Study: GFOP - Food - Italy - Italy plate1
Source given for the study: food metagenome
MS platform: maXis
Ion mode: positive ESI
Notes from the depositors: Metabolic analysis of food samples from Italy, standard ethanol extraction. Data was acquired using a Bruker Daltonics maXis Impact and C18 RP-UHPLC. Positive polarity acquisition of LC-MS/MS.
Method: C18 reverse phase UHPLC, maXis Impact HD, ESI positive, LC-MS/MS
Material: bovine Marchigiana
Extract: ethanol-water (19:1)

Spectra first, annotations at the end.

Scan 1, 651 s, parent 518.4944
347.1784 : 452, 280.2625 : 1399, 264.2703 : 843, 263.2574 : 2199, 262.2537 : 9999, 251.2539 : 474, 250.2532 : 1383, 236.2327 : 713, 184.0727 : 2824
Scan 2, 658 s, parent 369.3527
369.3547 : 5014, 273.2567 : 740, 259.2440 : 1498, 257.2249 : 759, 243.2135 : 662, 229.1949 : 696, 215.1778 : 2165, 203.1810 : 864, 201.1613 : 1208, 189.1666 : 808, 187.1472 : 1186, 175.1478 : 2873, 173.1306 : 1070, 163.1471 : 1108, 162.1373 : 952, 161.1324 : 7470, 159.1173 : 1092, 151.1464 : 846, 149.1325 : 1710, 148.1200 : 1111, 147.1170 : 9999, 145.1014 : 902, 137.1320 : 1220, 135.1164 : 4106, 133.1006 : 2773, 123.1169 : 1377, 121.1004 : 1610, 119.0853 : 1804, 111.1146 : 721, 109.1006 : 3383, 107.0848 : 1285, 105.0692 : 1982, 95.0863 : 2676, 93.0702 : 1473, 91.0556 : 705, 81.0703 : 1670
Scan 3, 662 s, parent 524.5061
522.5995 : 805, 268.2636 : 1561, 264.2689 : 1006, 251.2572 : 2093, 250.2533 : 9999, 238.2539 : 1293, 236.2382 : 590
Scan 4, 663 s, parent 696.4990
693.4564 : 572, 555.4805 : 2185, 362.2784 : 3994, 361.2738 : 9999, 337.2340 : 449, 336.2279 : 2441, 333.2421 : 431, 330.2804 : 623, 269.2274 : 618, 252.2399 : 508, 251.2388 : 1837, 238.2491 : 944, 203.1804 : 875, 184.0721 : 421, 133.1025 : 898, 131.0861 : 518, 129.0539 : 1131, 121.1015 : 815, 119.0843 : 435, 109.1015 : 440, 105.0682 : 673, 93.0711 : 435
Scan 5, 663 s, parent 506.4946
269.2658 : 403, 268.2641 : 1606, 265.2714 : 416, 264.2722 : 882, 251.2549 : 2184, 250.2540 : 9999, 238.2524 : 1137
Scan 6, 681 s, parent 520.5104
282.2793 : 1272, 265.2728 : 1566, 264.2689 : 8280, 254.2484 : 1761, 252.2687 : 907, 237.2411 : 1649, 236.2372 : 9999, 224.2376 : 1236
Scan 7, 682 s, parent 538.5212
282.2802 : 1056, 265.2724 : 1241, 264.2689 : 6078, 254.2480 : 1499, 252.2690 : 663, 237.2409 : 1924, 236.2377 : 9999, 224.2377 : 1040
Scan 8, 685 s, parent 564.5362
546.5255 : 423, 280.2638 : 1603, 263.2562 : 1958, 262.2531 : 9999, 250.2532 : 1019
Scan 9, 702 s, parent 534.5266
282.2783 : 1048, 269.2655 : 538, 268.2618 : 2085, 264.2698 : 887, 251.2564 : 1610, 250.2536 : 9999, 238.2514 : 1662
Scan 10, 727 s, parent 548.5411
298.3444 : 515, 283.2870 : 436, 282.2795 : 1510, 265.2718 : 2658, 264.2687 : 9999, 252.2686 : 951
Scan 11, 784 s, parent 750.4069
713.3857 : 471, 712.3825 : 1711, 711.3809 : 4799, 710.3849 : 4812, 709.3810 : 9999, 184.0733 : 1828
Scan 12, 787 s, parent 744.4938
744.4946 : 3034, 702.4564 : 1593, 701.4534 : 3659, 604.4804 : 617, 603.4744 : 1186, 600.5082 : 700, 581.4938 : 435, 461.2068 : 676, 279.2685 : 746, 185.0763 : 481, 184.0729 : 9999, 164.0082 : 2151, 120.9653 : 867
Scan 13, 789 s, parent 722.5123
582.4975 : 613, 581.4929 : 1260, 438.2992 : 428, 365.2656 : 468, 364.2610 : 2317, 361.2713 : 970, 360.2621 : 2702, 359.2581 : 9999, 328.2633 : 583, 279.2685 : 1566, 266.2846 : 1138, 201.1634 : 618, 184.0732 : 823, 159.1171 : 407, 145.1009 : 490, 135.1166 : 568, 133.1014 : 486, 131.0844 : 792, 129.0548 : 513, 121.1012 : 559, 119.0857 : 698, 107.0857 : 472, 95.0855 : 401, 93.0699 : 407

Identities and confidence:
1 (518.4944): Likely formula C34H65NO3 ([M+H-H2O]+, ion C34H64NO2+).
Peak formulas, by exact mass: 250.2532 = C17H32N+ | 262.2537 = C18H32N+ | 264.2703 = C18H34N+ | 280.2625 = C18H34NO+
2 (369.3527): The ion is C27H45+. Class: Steroids and steroid derivatives.
Peak formulas, by exact mass: 81.0703 = C6H9+ | 93.0702 = C7H9+ | 95.0863 = C7H11+ | 105.0692 = C8H9+ | 107.0848 = C8H11+ | 109.1006 = C8H13+ | 119.0853 = C9H11+ | 121.1004 = C9H13+ | 123.1169 = C9H15+ | 133.1006 = C10H13+ | 135.1164 = C10H15+ | 137.1320 = C10H17+ | 145.1014 = C11H13+ | 147.1170 = C11H15+ | 149.1325 = C11H17+ | 159.1173 = C12H15+ | 161.1324 = C12H17+ | 163.1471 = C12H19+ | 175.1478 = C13H19+ (C14H26 lost) | 187.1472 = C14H19+ (C13H26 lost) | 229.1949 = C17H25+ (C10H20 lost) | 257.2249 = C19H29+ (C8H16 lost) | 259.2440 = C19H31+ (C8H14 lost) | 273.2567 = C20H33+ (C7H12 lost) | 369.3547 = precursor
3 (524.5061): Likely formula C33H65NO3 ([M+H]+, ion C33H66NO3+). Class: Sphingolipids.
Peak formulas, by exact mass: 236.2382 = C16H30N+ | 238.2539 = C16H32N+ | 250.2533 = C17H32N+ | 264.2689 = C18H34N+ | 268.2636 = C17H34NO+
4 (696.4990): [M+H]+ of PE O-34:5, C39H70NO7P.
Peak formulas, by exact mass: 93.0711 = C7H9+ | 109.1015 = C8H13+ | 121.1015 = C9H13+ | 129.0539 = C6H9O3+ | 131.0861 = C10H11+ | 203.1804 = C15H23+ | 251.2388 = C17H31O+ | 269.2274 = C20H29+ | 330.2804 = C22H36NO+ | 333.2421 = C21H33O3+ | 336.2279 = C16H35NO4P+ | 361.2738 = C23H37O3+ | 555.4805 = C37H63O3+ (C2H8NO4P lost)
5 (506.4946): Likely formula C33H65NO3 ([M+H-H2O]+, ion C33H64NO2+).
Peak formulas, by exact mass: 238.2524 = C16H32N+ | 250.2540 = C17H32N+ | 268.2641 = C17H34NO+
6 (520.5104): Fragments are those of a ceramide. Mass fits Cer 34:1;O2, C34H67NO3, as [M+H-H2O]+.
Peak formulas, by exact mass: 224.2376 = C15H30N+ | 236.2372 = C16H30N+ | 252.2687 = C17H34N+ | 254.2484 = C16H32NO+ | 264.2689 = C18H34N+ | 282.2793 = C18H36NO+
7 (538.5212): [M+H]+ of Cer 34:1;O2, C34H67NO3 (rule-based lipid annotation).
Peak formulas, by exact mass: 224.2377 = C15H30N+ | 236.2377 = C16H30N+ | 252.2690 = C17H34N+ | 254.2480 = C16H32NO+ | 264.2689 = C18H34N+ | 282.2802 = C18H36NO+
8 (564.5362): Likely formula C36H69NO3 ([M+H]+, ion C36H70NO3+). Class: Sphingolipids.
Peak formulas, by exact mass: 250.2532 = C17H32N+ | 262.2531 = C18H32N+ | 280.2638 = C18H34NO+ | 546.5255 = C36H68NO2+ (H2O lost)
9 (534.5266): The ion is C35H68NO2+.
Peak formulas, by exact mass: 238.2514 = C16H32N+ | 250.2536 = C17H32N+ | 264.2698 = C18H34N+ | 268.2618 = C17H34NO+ | 282.2783 = C18H36NO+
10 (548.5411): [M+H-H2O]+ of Cer 18:1;O2/18:0, C36H71NO3 (rule-based lipid annotation).
Peak formulas, by exact mass: 252.2686 = C17H34N+ | 264.2687 = C18H34N+ | 282.2795 = C18H36NO+
11 (750.4069): Not annotated.
12 (744.4938): The ion is C41H72NNaO7P+.
Peak formulas, by exact mass: 164.0082 = C2H8NNaO4P+ | 279.2685 = C19H35O+ | 461.2068 = C23H35NaO6P+ | 603.4744 = C39H64NaO3+ (C2H8NO4P lost) | 604.4804 = C35H68NNaO3P+ (C6H4O4 lost) | 701.4534 = C39H67NaO7P+ (C2H5N lost) | 744.4946 = precursor
13 (722.5123): The ion is C41H73NO7P+.
Peak formulas, by exact mass: 93.0699 = C7H9+ | 95.0855 = C7H11+ | 107.0857 = C8H11+ | 119.0857 = C9H11+ | 121.1012 = C9H13+ | 129.0548 = C6H9O3+ | 133.1014 = C10H13+ | 135.1166 = C10H15+ | 145.1009 = C11H13+ | 159.1171 = C12H15+ | 201.1634 = C15H21+ | 266.2846 = C18H36N+ | 279.2685 = C19H35O+ | 328.2633 = C22H34NO+ | 359.2581 = C23H35O3+ | 361.2713 = C23H37O3+ | 438.2992 = C21H45NO6P+ | 581.4929 = C39H65O3+ (C2H8NO4P lost)
